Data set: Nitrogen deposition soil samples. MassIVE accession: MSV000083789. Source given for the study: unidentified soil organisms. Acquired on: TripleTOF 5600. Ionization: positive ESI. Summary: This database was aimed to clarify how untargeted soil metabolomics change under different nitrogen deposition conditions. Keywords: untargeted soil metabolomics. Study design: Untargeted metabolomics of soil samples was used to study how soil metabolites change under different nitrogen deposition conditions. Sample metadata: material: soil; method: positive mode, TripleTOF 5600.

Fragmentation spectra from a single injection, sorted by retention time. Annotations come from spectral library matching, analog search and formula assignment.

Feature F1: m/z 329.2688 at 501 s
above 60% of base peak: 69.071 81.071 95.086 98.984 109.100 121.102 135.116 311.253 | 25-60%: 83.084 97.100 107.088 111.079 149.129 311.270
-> Fragments: 121.102 C9H13+, 95.086 C7H11+. [M+H]+ of MG 16:1, C19H36O4. Confidence 0.93.

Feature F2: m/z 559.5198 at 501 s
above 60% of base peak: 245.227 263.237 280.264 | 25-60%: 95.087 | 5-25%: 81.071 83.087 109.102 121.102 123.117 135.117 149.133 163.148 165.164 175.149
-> Main product ions: 280.264 C18H34NO+, 263.237 C18H31O+, 245.227 C18H29+. Ion formula C36H67N2O2+; adduct and structure open. Confidence 0.97.

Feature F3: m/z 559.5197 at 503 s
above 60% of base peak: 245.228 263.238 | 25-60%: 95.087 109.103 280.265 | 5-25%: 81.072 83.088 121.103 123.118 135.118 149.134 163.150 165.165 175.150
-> Fragments: 280.265 C18H34NO+, 263.238 C18H31O+, 245.228 C18H29+, 109.103 C8H13+. Ion formula C36H67N2O2+; adduct and structure open. Confidence 0.97.

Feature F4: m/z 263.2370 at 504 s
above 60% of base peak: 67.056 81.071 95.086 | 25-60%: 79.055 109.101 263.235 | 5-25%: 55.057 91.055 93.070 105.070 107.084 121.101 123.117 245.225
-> Fragment formulas: 95.086 C7H11+, 81.071 C6H9+. Ion formula C18H31O+; adduct and structure open. Likely class: Fatty Acyls. Confidence 1.00.

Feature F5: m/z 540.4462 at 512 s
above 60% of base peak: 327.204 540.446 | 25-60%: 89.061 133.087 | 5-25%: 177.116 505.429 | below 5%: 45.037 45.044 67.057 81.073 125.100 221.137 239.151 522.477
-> Ion formula C28H62NO8+; adduct and structure open. Likely class: Organooxygen compounds. Confidence 0.98.

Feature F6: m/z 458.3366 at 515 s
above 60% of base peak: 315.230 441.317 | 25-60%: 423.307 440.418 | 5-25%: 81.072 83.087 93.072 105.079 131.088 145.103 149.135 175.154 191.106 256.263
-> No annotation.

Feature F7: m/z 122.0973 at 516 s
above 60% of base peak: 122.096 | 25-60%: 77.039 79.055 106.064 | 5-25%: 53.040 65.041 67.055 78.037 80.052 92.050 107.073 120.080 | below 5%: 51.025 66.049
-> Peaks explained: 106.064 C7H8N+, 77.039 C6H5+. Ion formula C8H12N+; adduct and structure open. Likely class: Pyridines and derivatives. Confidence 1.00.

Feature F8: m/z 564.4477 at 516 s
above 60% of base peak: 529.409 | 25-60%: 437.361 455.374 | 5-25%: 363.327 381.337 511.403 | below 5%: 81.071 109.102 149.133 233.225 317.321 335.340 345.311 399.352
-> Likely formula C30H58O8 ([M+NH4]+, ion C30H62NO8+). Likely class: Glycerolipids. Confidence 1.00.
Ranked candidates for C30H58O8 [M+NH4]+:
  0.49 bis(2,3-dihydroxypropyl) tetracosanedioate, O=C(CCCCCCCCCCCCCCCCCCCCCCC(=O)OCC(O)CO)OCC(O)CO
  0.03 O=C(CCCCCCCCCCCCCCCCCCCCCCC(=O)OC(CO)CO)OC(CO)CO (in silico)
  0.48 something else

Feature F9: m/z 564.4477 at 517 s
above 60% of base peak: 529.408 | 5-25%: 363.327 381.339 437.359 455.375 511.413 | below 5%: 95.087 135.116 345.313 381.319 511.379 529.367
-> Fragment formulas: 529.408 C30H57O7+, 455.375 C27H51O5+, 437.359 C27H49O4+. Likely formula C30H58O8 ([M+NH4]+, ion C30H62NO8+). Likely class: Glycerolipids. Confidence 0.98.
Ranked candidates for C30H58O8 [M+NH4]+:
  0.49 bis(2,3-dihydroxypropyl) tetracosanedioate, O=C(CCCCCCCCCCCCCCCCCCCCCCC(=O)OCC(O)CO)OCC(O)CO
  0.03 O=C(CCCCCCCCCCCCCCCCCCCCCCC(=O)OC(CO)CO)OC(CO)CO (in silico)
  0.48 something else

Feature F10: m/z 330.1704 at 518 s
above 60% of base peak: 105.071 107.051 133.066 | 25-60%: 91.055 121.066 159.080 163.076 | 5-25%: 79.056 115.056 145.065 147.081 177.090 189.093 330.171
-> Fragment formulas: 163.076 C10H11O2+, 133.066 C9H9O+, 107.051 C7H7O+, 91.055 C7H7+. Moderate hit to 2,2`-{Methylenebis[(4,1-phenylene)oxymethylene]}bis(oxirane), c1cc(OCC2CO2)ccc1Cc1ccc(OCC2CO2)cc1; C19H20O4 as [M+NH4]+. The formula is firmer than the structure.

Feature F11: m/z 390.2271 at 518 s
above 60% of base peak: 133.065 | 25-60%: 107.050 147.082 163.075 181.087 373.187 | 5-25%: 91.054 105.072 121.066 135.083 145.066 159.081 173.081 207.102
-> Fragment formulas: 133.065 C9H9O+, 107.050 C7H7O+. Ion formula C22H32NO5+; adduct and structure open. Confidence 0.99.

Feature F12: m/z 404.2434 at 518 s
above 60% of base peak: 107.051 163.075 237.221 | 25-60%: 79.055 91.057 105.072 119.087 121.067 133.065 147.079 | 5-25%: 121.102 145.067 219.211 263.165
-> Fragment formulas: 237.221 C16H29O+, 163.075 C10H11O2+, 133.065 C9H9O+, 119.087 C9H11+. Ion formula C23H34NO5+; adduct and structure open. Confidence 0.98.

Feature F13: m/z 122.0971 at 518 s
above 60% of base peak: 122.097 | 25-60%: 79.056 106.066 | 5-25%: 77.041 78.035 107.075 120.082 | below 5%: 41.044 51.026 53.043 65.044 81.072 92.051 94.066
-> Peaks explained: 106.066 C7H8N+, 79.056 C6H7+, 78.035 C5H4N+. Likely formula C8H11N ([M+H]+, ion C8H12N+). Likely class: Pyridines and derivatives. Confidence 0.97.
Ranked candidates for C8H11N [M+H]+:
  0.28 2,4,6-Trimethylpyridine, Cc1cc(C)nc(C)c1
  0.06 2,3,6-trimethylpyridine, Cc1ccc(C)c(C)n1
  0.04 2,3,5-Trimethylpyridine, Cc1cnc(C)c(C)c1
  0.62 something else

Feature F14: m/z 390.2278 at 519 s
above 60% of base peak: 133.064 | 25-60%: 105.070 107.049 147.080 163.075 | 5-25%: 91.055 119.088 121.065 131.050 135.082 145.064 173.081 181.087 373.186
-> Main product ions: 147.080 C10H11O+, 133.064 C9H9O+, 107.049 C7H7O+. Ion formula C22H32NO5+; adduct and structure open. Confidence 0.99.

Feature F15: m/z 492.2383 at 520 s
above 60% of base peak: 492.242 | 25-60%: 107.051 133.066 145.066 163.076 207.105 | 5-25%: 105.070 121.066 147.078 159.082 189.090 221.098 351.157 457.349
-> Main product ions: 163.076 C10H11O2+, 145.066 C10H9O+, 133.066 C9H9O+. Ion formula C29H34NO6+; adduct and structure open. Confidence 0.99.

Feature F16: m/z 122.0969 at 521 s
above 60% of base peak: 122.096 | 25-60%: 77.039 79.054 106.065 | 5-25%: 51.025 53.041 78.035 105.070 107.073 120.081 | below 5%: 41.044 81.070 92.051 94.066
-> Assigned ions: 106.065 C7H8N+, 79.054 C6H7+, 78.035 C5H4N+, 77.039 C6H5+. Likely formula C8H11N ([M+H]+, ion C8H12N+). Likely class: Pyridines and derivatives. Confidence 0.98.
Ranked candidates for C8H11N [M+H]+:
  0.28 2,4,6-Trimethylpyridine, Cc1cc(C)nc(C)c1
  0.06 2,3,6-trimethylpyridine, Cc1ccc(C)c(C)n1
  0.04 2,3,5-Trimethylpyridine, Cc1cnc(C)c(C)c1
  0.62 something else

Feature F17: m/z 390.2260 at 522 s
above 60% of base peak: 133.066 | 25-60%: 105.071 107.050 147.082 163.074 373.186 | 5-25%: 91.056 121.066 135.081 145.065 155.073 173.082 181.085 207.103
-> Peaks explained: 133.066 C9H9O+, 107.050 C7H7O+. Ion formula C22H32NO5+; adduct and structure open. Confidence 0.99.

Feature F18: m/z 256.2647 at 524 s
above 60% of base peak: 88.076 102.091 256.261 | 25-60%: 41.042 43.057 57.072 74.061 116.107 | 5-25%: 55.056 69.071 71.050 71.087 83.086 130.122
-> C16H33NO, [M+H]+: Palmitamide or an isomer (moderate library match). CCCCCCCCCCCCCCCC(N)=O The spectrum does not place double bonds or branches. Belongs to Fatty Acyls.

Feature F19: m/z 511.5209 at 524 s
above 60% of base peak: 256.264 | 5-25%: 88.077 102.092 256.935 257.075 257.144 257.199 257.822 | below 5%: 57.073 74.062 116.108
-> Fragment formulas: 256.264 C16H34NO+, 102.092 C5H12NO+, 88.077 C4H10NO+. Ion formula C32H67N2O2+; adduct and structure open. Likely class: Fatty Acyls. Confidence 1.00.

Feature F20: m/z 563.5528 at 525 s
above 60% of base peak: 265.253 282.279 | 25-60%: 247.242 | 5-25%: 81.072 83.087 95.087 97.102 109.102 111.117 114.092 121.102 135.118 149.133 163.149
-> Main product ions: 282.279 C18H36NO+, 265.253 C18H33O+, 247.242 C18H31+. Ion formula C36H71N2O2+; adduct and structure open. Likely class: Fatty Acyls. Confidence 1.00.

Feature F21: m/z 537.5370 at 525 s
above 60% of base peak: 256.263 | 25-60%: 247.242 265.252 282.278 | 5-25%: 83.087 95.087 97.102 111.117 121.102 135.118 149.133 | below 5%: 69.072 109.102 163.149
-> Fragments: 282.278 C18H36NO+, 265.252 C18H33O+, 256.263 C16H34NO+, 247.242 C18H31+, 135.118 C10H15+, 97.102 C7H13+. Ion formula C34H69N2O2+; adduct and structure open. Likely class: Fatty Acyls. Confidence 0.96.

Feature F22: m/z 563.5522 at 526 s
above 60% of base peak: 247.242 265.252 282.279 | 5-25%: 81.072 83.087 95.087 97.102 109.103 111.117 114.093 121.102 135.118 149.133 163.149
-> Fragment formulas: 282.279 C18H36NO+, 265.252 C18H33O+, 247.242 C18H31+, 149.133 C11H17+, 135.118 C10H15+, 97.102 C7H13+. Ion formula C36H71N2O2+; adduct and structure open. Likely class: Fatty Acyls. Confidence 1.00.

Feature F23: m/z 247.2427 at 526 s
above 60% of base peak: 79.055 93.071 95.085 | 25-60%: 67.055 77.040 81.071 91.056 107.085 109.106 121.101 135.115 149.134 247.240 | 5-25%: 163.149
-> Peaks explained: 149.134 C11H17+, 121.101 C9H13+, 95.085 C7H11+, 93.071 C7H9+, 79.055 C6H7+, 67.055 C5H7+. Ion formula C18H31+; adduct and structure open. Confidence 0.99.
Ranked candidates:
  0.19 octadeca-3,6,9,12-tetraene, CCC=CCC=CCC=CCC=CCCCCC as [M+H]+
  0.07 octadeca-7,9,12-trien-6-ol, CCCCCC=CCC=CC=CC(O)CCCCC as [M+H-H2O]+
  0.74 something else

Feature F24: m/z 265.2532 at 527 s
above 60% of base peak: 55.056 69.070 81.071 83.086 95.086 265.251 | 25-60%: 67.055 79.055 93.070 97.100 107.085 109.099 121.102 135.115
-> Main product ions: 83.086 C6H11+, 81.071 C6H9+, 69.070 C5H9+. Ion formula C18H33O+; adduct and structure open. Likely class: Fatty Acyls. Confidence 1.00.

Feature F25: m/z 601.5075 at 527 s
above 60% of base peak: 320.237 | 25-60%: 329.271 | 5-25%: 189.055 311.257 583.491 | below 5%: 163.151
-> Ion formula C36H70KN2O2+; adduct and structure open. Another ion of the same compound would help confirm this. Confidence 0.95.

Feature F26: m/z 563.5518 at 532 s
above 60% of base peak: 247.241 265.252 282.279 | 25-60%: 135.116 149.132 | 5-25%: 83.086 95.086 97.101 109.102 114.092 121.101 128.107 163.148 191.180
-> Fragment formulas: 282.279 C18H36NO+, 265.252 C18H33O+, 247.241 C18H31+, 135.116 C10H15+. Ion formula C36H71N2O2+; adduct and structure open. Likely class: Fatty Acyls. Confidence 1.00.

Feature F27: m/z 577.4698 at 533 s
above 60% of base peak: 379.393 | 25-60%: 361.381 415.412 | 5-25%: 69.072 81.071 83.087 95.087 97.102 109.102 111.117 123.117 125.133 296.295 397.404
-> Peaks explained: 397.404 C26H53O2+, 379.393 C26H51O+, 111.117 C8H15+, 109.102 C8H13+, 97.102 C7H13+, 95.087 C7H11+. C32H64O8, [M+H]+: CC(O)CCCCCCCCCCCCCCCCCCCCCC(O)CCOC1OC(CO)C(O)C(O)C1O or an isomer (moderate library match). Branching and double-bond position are not determined by this spectrum. Belongs to Fatty Acyls.

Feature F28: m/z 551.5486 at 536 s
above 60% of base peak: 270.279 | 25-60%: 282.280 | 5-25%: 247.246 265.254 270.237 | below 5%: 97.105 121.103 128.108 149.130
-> Main product ions: 282.280 C18H36NO+, 270.279 C17H36NO+, 265.254 C18H33O+. Ion formula C35H71N2O2+; adduct and structure open. Confidence 0.99.

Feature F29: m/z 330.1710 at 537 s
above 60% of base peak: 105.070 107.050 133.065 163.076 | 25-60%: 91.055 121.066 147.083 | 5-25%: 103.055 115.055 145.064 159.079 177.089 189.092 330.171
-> Main product ions: 189.092 C12H13O2+, 163.076 C10H11O2+, 133.065 C9H9O+, 121.066 C8H9O+, 107.050 C7H7O+, 91.055 C7H7+. Formula C19H20O4, ion [M+NH4]+. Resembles 2,2`-{Methylenebis[(4,1-phenylene)oxymethylene]}bis(oxirane) (c1cc(OCC2CO2)ccc1Cc1ccc(OCC2CO2)cc1) but not peak for peak; possibly an isomer.

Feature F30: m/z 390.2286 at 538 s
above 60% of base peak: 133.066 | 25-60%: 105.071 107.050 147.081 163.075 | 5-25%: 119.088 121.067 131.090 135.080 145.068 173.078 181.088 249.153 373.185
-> Peaks explained: 163.075 C10H11O2+, 133.066 C9H9O+, 107.050 C7H7O+, 105.071 C8H9+. Ion formula C22H32NO5+; adduct and structure open. Confidence 0.99.

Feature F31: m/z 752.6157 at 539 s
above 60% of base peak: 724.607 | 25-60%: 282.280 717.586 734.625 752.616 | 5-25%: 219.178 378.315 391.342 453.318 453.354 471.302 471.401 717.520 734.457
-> Not annotated.

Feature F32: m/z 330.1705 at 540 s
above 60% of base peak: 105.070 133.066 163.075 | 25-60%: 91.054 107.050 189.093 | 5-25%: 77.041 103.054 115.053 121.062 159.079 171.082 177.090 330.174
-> Fragment formulas: 163.075 C10H11O2+, 133.066 C9H9O+. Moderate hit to 2,2`-{Methylenebis[(4,1-phenylene)oxymethylene]}bis(oxirane), c1cc(OCC2CO2)ccc1Cc1ccc(OCC2CO2)cc1; C19H20O4 as [M+NH4]+. The formula is firmer than the structure.

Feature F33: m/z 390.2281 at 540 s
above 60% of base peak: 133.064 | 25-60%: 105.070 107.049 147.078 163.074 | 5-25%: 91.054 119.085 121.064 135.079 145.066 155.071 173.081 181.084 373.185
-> Peaks explained: 173.081 C8H13O4+, 133.064 C9H9O+, 107.049 C7H7O+, 105.070 C8H9+. Ion formula C22H32NO5+; adduct and structure open. Confidence 0.99.
